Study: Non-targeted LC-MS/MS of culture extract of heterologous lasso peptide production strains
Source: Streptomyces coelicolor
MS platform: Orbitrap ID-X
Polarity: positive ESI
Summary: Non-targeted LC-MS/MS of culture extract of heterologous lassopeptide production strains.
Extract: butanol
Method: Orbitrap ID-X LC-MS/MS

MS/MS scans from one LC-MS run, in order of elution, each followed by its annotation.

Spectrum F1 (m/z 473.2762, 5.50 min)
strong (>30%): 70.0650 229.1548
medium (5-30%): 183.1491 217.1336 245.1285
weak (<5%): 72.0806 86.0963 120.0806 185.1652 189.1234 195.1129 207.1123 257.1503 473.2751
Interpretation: The ion is C25H37N4O5+. Likely class: Polypeptides. Estimated probability 0.94.
Peak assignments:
70.0650: C4H8N+
183.1491: C10H19N2O+
217.1336: C13H17N2O+
229.1548: C11H21N2O3+
245.1285: C14H17N2O2+
473.2751: precursor

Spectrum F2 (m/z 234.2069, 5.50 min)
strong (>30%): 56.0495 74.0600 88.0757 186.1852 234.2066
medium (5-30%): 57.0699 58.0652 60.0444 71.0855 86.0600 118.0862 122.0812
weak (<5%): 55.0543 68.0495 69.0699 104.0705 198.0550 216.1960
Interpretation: The ion is C12H28NO3+. Estimated probability 0.99.
Peak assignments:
56.0495: C3H6N+
57.0699: C4H9+
58.0652: C3H8N+
60.0444: C2H6NO+
71.0855: C5H11+
74.0600: C3H8NO+
86.0600: C4H8NO+
88.0757: C4H10NO+
118.0862: C5H12NO2+
122.0812: C4H12NO3+
186.1852: C11H24NO+
234.2066: precursor

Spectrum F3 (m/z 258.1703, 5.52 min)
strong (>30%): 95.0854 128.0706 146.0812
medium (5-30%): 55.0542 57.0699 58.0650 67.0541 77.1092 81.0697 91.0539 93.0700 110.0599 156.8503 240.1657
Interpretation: The ion is C13H24NO4+. Estimated probability 0.98.
Peak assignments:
55.0542: C4H7+
57.0699: C4H9+
58.0650: C3H8N+
67.0541: C5H7+
81.0697: C6H9+
91.0539: C7H7+
93.0700: C7H9+
95.0854: C7H11+
110.0599: C6H8NO+
128.0706: C6H10NO2+
146.0812: C6H12NO3+

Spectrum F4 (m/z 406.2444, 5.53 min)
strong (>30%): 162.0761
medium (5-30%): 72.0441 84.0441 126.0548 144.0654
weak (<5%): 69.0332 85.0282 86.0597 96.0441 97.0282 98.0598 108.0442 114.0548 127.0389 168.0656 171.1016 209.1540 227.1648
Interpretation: The ion is C19H36NO8+. Estimated probability 0.91.
Peak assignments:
72.0441: C3H6NO+
84.0441: C4H6NO+
126.0548: C6H8NO2+
144.0654: C6H10NO3+
162.0761: C6H12NO4+
209.1540: C13H21O2+

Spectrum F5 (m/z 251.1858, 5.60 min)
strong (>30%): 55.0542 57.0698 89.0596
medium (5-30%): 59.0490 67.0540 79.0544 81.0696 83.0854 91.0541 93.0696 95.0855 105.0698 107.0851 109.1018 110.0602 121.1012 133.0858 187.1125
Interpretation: Ion C12H27O5+, likely [M+H]+ of C12H26O5; structure open. Estimated probability 0.98.
Peak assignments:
55.0542: C4H7+
57.0698: C4H9+
59.0490: C3H7O+
67.0540: C5H7+
79.0544: C6H7+
81.0696: C6H9+
83.0854: C6H11+
89.0596: C4H9O2+
91.0541: C7H7+
93.0696: C7H9+
95.0855: C7H11+
105.0698: C8H9+
107.0851: C8H11+
109.1018: C8H13+
121.1012: C9H13+
133.0858: C6H13O3+

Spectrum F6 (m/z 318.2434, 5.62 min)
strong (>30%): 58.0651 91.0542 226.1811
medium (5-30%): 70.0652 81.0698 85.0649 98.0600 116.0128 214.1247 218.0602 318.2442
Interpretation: The ion is C20H32NO2+. Estimated probability 1.00.
Peak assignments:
58.0651: C3H8N+
70.0652: C4H8N+
81.0698: C6H9+
85.0649: C5H9O+
91.0542: C7H7+
98.0600: C5H8NO+
318.2442: precursor

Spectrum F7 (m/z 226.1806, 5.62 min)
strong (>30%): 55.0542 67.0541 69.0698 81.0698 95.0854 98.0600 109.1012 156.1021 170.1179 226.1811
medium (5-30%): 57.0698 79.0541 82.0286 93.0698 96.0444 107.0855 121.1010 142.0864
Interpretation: The ion is C13H24NO2+. Estimated probability 1.00. May be an in-source fragment of F6.
Peak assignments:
55.0542: C4H7+
57.0698: C4H9+
67.0541: C5H7+
69.0698: C5H9+
79.0541: C6H7+
81.0698: C6H9+
82.0286: C4H4NO+
93.0698: C7H9+
95.0854: C7H11+
96.0444: C5H6NO+
98.0600: C5H8NO+
107.0855: C8H11+
109.1012: C8H13+
121.1010: C9H13+
142.0864: C7H12NO2+
156.1021: C8H14NO2+
170.1179: C9H16NO2+
226.1811: precursor

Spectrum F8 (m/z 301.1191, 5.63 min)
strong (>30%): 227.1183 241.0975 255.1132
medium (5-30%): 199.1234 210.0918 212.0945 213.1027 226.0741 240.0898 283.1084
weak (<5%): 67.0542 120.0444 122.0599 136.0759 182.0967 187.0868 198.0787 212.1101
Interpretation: Ion C16H17N2O4+, likely [M+H]+ of C16H16N2O4; structure open. Estimated probability 0.81.
Chance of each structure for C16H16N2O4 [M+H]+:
5% C=CC1=C(C)C(=CC2=C(C)C(=CCC(=O)O)C(=O)N2)NC1=O (in silico)
5% C=CC1=C(C)C(=O)NC1=CC1=C(C)C(=CCC(=O)O)C(=O)N1 (in silico)
90% none of these
Peak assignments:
122.0599: C7H8NO+
136.0759: C8H10NO+
182.0967: C13H12N+
187.0868: C11H11N2O+
199.1234: C13H15N2+
210.0918: C14H12NO+
213.1027: C13H13N2O+
227.1183: C14H15N2O+
240.0898: C14H12N2O2+•
241.0975: C14H13N2O2+
255.1132: C15H15N2O2+
283.1084: C16H15N2O3+

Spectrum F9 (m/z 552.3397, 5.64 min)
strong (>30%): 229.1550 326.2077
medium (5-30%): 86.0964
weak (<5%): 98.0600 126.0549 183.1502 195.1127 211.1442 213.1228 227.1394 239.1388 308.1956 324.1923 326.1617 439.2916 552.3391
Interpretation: The ion is C27H46N5O7+. Likely class: Polypeptides. Estimated probability 0.95.
Peak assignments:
86.0964: C5H12N+
227.1394: C11H19N2O3+
229.1550: C11H21N2O3+
326.2077: C16H28N3O4+
552.3391: precursor

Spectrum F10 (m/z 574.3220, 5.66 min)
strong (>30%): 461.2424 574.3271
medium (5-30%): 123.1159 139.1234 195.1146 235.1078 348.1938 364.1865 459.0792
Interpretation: No annotation.

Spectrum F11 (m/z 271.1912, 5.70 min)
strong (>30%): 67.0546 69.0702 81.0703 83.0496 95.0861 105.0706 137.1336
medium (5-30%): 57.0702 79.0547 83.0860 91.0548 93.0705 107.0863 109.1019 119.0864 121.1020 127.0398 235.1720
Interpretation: Ion C15H27O4+, likely [M+H]+ of C15H26O4; structure open. Estimated probability 0.97.
Peak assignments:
57.0702: C4H9+
67.0546: C5H7+
69.0702: C5H9+
79.0547: C6H7+
81.0703: C6H9+
83.0496: C5H7O+
83.0860: C6H11+
91.0548: C7H7+
93.0705: C7H9+
95.0861: C7H11+
105.0706: C8H9+
107.0863: C8H11+
109.1019: C8H13+
119.0864: C9H11+
121.1020: C9H13+
127.0398: C6H7O3+

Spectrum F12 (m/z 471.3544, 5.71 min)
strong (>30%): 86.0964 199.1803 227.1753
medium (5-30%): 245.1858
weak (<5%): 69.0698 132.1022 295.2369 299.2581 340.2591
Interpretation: Ion C24H47N4O5+, likely [M+H]+ of C24H46N4O5; structure open. Estimated probability 0.99.
Peak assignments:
86.0964: C5H12N+
199.1803: C11H23N2O+
227.1753: C12H23N2O2+
245.1858: C12H25N2O3+
340.2591: C18H34N3O3+
